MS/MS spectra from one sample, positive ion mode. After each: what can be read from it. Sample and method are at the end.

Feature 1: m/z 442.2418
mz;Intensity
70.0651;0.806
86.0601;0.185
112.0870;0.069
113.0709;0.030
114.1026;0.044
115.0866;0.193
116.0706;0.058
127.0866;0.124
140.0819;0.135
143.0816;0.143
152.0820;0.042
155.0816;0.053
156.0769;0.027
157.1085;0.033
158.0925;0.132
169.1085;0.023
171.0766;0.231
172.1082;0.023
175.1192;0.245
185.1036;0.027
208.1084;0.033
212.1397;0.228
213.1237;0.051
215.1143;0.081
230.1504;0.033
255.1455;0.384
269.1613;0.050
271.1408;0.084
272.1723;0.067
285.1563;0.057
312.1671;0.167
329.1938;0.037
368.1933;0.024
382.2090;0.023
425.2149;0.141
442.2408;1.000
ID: C18H32N7O6+; most likely C18H31N7O6 as [M+H]+. No structure assigned. Retention 51 s.
Fragment ions: 442.2408: precursor; 425.2149: C18H29N6O6+ (NH3 lost); 329.1938: C13H25N6O4+ (C5H7NO2 lost); 312.1671: C13H22N5O4+ (C5H10N2O2 lost); 285.1563: C12H21N4O4+ (C6H11N3O2 lost); 272.1723: C11H22N5O3+ (C7H10N2O3 lost); 271.1408: C11H19N4O4+ (C7H13N3O2 lost); 269.1613: C12H21N4O3+ (C6H11N3O3 lost); 255.1455: C11H19N4O3+ (C7H13N3O3 lost); 230.1504: C10H20N3O3+; 215.1143: C8H15N4O3+; 213.1237: C10H17N2O3+; 212.1397: C10H18N3O2+; 208.1084: C10H14N3O2+; 175.1192: C6H15N4O2+; 171.0766: C7H11N2O3+; 158.0925: C6H12N3O2+; 157.1085: C6H13N4O+; 152.0820: C7H10N3O+; 143.0816: C6H11N2O2+; 140.0819: C6H10N3O+; 116.0706: C5H10NO2+; 115.0866: C5H11N2O+; 114.1026: C5H12N3+; 112.0870: C5H10N3+; 86.0601: C4H8NO+; 70.0651: C4H8N+

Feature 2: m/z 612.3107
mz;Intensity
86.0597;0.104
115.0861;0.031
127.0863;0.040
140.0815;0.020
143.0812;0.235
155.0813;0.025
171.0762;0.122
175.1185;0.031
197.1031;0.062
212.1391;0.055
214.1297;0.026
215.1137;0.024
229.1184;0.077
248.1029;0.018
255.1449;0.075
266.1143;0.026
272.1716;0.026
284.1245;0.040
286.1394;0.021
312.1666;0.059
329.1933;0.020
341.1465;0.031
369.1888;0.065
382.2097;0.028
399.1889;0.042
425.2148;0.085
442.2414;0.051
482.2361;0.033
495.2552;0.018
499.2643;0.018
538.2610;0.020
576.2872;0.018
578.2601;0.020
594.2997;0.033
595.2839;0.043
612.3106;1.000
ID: Level 4: C31H39F2N7O4 | [M+H]+. Retention 52 s.
Fragment ions: 612.3106: precursor; 595.2839: C31H37F2N6O4+ (NH3 lost); 594.2997: C31H38F2N7O3+ (H2O lost); 576.2872: C31H36F2N7O2+ (2 H2O lost); 538.2610: C29H34F2N5O3+ (C2H6N2O lost); 425.2148: C24H27F2N4O+ (C7H13N3O3 lost); 399.1889: C23H25F2N2O2+; 382.2097: C23H26F2N3+; 312.1666: C13H22N5O4+; 286.1394: C18H18F2N+; 272.1716: C11H22N5O3+; 255.1449: C11H19N4O3+; 248.1029: C12H14N3O3+; 229.1184: C10H17N2O4+; 215.1137: C8H15N4O3+; 214.1297: C8H16N5O2+; 212.1391: C10H18N3O2+; 197.1031: C8H13N4O2+; 175.1185: C6H15N4O2+; 171.0762: C7H11N2O3+; 143.0812: C6H11N2O2+; 140.0815: C6H10N3O+; 115.0861: C5H11N2O+; 86.0597: C4H8NO+

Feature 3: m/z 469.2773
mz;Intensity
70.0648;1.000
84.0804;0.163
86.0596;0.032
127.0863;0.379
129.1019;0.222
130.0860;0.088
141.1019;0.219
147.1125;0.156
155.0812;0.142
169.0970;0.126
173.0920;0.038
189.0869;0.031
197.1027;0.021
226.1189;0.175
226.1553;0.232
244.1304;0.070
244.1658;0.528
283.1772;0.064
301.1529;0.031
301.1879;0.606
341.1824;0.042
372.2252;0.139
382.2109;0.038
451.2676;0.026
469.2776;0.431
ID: C21H37N6O6+; most likely C21H36N6O6 as [M+H]+. No structure assigned. Retention 52 s.
Fragment ions: 469.2776: precursor; 372.2252: C16H30N5O5+ (C5H7NO lost); 341.1824: C15H25N4O5+ (C6H12N2O lost); 301.1879: C13H25N4O4+ (C8H12N2O2 lost); 283.1772: C13H23N4O3+ (C8H14N2O3 lost); 244.1658: C11H22N3O3+; 226.1553: C11H20N3O2+; 226.1189: C10H16N3O3+; 169.0970: C8H13N2O2+; 147.1125: C6H15N2O2+; 141.1019: C7H13N2O+; 130.0860: C6H12NO2+; 129.1019: C6H13N2O+; 84.0804: C5H10N+; 70.0648: C4H8N+
Structure candidates for C21H36N6O6 [M+H]+, most likely first: CC(NC(=O)C1CCCN1)C(=O)NCC(=O)N1CCCC1C(=O)NC(CCCCN)C(=O)O (in silico) (0.22); something else (0.78)

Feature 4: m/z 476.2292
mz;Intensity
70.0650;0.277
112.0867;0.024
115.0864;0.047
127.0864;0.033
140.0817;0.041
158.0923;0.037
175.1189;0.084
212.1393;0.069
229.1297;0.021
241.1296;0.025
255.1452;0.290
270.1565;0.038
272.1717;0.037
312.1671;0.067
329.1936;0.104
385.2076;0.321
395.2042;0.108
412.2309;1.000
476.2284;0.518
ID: C18H34N7O6S+; most likely C18H33N7O6S as [M+H]+. No structure assigned. Retention 51 s.
Fragment ions: 476.2284: precursor; 412.2309: C17H30N7O5+ (CH4OS lost); 395.2042: C17H27N6O5+ (CH7NOS lost); 385.2076: C17H29N4O6+ (CH5N3S lost); 329.1936: C13H25N6O4+ (C5H9NO2S lost); 312.1671: C13H22N5O4+ (C5H12N2O2S lost); 255.1452: C11H19N4O3+; 212.1393: C10H18N3O2+; 175.1189: C6H15N4O2+; 140.0817: C6H10N3O+; 115.0864: C5H11N2O+; 70.0650: C4H8N+

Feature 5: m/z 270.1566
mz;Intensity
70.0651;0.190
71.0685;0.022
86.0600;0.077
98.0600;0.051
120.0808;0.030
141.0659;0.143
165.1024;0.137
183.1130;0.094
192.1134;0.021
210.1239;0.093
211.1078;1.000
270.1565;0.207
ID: C11H20N5O3+; most likely C11H19N5O3 as [M+H]+. No structure assigned. Retention 52 s.
Fragment ions: 270.1565: precursor; 211.1078: C10H15N2O3+ (CH5N3 lost); 210.1239: C10H16N3O2+ (CH4N2O lost); 183.1130: C9H15N2O2+ (C2H5N3O lost); 165.1024: C9H13N2O+ (C2H7N3O2 lost); 141.0659: C6H9N2O2+ (C5H11N3O lost); 98.0600: C5H8NO+ (C6H12N4O2 lost); 86.0600: C4H8NO+ (C7H12N4O2 lost); 70.0651: C4H8N+
Structure candidates for C11H19N5O3 [M+H]+, most likely first: N=C(N)NCCCC1NC(=O)C2CC(O)CN2C1=O (in silico) (0.20); something else (0.80)

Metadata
Organism: Burkholderia
Mass spectrometer: Orbitrap ID-X
Sample metadata: medium: 2S4G; method: Orbitrap ID-X LC-MS/MS; extract: XAD resin
Title: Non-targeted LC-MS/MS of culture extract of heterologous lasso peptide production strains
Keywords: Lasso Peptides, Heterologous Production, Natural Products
